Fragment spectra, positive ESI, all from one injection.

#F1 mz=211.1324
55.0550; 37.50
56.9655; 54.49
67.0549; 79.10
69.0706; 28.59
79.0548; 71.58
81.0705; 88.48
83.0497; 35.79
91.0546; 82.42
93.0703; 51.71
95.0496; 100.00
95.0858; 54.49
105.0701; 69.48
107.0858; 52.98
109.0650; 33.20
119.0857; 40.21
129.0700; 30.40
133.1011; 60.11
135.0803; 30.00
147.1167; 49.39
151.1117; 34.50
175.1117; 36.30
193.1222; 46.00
Composition C12H19O3+; not identified further. Collision energy 27.5.
Annotated peaks: 193.1222: C12H17O2+ (loss of H2O) | 175.1117: C12H15O+ (loss of 2 H2O) | 151.1117: C10H15O+ (loss of C2H4O2) | 147.1167: C11H15+ (loss of CH2O2 + H2O) | 135.0803: C9H11O+ (loss of C3H8O2) | 133.1011: C10H13+ (loss of C2H6O3) | 129.0700: C10H9+ (loss of C2H10O3) | 119.0857: C9H11+ (loss of C3H8O3) | 109.0650: C7H9O+ (loss of C5H10O2) | 107.0858: C8H11+ (loss of C4H8O3) | 105.0701: C8H9+ (loss of C4H10O3) | 95.0858: C7H11+ (loss of C5H8O3) | 95.0496: C6H7O+ (loss of C6H12O2) | 93.0703: C7H9+ (loss of C5H10O3) | 91.0546: C7H7+ (loss of C5H12O3) | 83.0497: C5H7O+ (loss of C7H12O2) | 81.0705: C6H9+ (loss of C6H10O3) | 79.0548: C6H7+ (loss of C6H12O3) | 69.0706: C5H9+ (loss of C7H10O3) | 67.0549: C5H7+ (loss of C7H12O3) | 55.0550: C4H7+ (loss of C8H12O3)

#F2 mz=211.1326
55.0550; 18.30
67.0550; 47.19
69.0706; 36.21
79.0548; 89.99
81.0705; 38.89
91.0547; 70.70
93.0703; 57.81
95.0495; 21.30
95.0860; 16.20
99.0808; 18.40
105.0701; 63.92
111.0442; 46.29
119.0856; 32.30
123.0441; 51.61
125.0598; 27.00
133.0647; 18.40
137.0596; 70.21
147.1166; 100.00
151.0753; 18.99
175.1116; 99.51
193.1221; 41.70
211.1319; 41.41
C12H19O3+; most likely C12H18O3 as [M+H]+. No structure assigned. Collision energy 27.5.
Annotated peaks: 211.1319: precursor | 193.1221: C12H17O2+ (loss of H2O) | 175.1116: C12H15O+ (loss of 2 H2O) | 151.0753: C9H11O2+ (loss of C3H8O) | 147.1166: C11H15+ (loss of CH2O2 + H2O) | 137.0596: C8H9O2+ (loss of C4H10O) | 133.0647: C9H9O+ (loss of C3H10O2) | 125.0598: C7H9O2+ (loss of C5H10O) | 123.0441: C7H7O2+ (loss of C5H12O) | 119.0856: C9H11+ (loss of C3H8O3) | 111.0442: C6H7O2+ (loss of C6H12O) | 105.0701: C8H9+ (loss of C4H10O3) | 99.0808: C6H11O+ (loss of C6H8O2) | 95.0860: C7H11+ (loss of C5H8O3) | 95.0495: C6H7O+ (loss of C6H12O2) | 93.0703: C7H9+ (loss of C5H10O3) | 91.0547: C7H7+ (loss of C5H12O3) | 81.0705: C6H9+ (loss of C6H10O3) | 79.0548: C6H7+ (loss of C6H12O3) | 69.0706: C5H9+ (loss of C7H10O3) | 67.0550: C5H7+ (loss of C7H12O3) | 55.0550: C4H7+ (loss of C8H12O3)

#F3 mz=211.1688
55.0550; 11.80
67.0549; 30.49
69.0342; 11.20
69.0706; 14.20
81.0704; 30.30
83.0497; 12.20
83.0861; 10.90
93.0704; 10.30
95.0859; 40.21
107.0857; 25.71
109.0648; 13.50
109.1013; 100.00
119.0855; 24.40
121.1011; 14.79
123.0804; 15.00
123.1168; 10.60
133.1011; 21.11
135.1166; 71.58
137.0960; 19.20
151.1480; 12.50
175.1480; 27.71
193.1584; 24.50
Composition C13H23O2+; not identified further. Collision energy 27.5.
Annotated peaks: 193.1584: C13H21O+ (loss of H2O) | 175.1480: C13H19+ (loss of 2 H2O) | 151.1480: C11H19+ (loss of C2H4O2) | 137.0960: C9H13O+ (loss of C4H10O) | 135.1166: C10H15+ (loss of C3H8O2) | 133.1011: C10H13+ (loss of C3H10O2) | 123.1168: C9H15+ (loss of C4H8O2) | 123.0804: C8H11O+ (loss of C5H12O) | 121.1011: C9H13+ (loss of C4H10O2) | 109.1013: C8H13+ (loss of C5H10O2) | 109.0648: C7H9O+ (loss of C6H14O) | 107.0857: C8H11+ (loss of C5H12O2) | 95.0859: C7H11+ (loss of C6H12O2) | 93.0704: C7H9+ (loss of C6H14O2) | 83.0861: C6H11+ (loss of C7H12O2) | 83.0497: C5H7O+ (loss of C8H16O) | 81.0704: C6H9+ (loss of C7H14O2) | 69.0706: C5H9+ (loss of C8H14O2) | 69.0342: C4H5O+ (loss of C9H18O) | 67.0549: C5H7+ (loss of C8H16O2) | 55.0550: C4H7+ (loss of C9H16O2)

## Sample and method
Source given for the study: Coriandrum sativum
Acquired on: Q Exactive
Data set: Reference metabolome of Coriandrum sativum, several tissues, redundant spectra removed
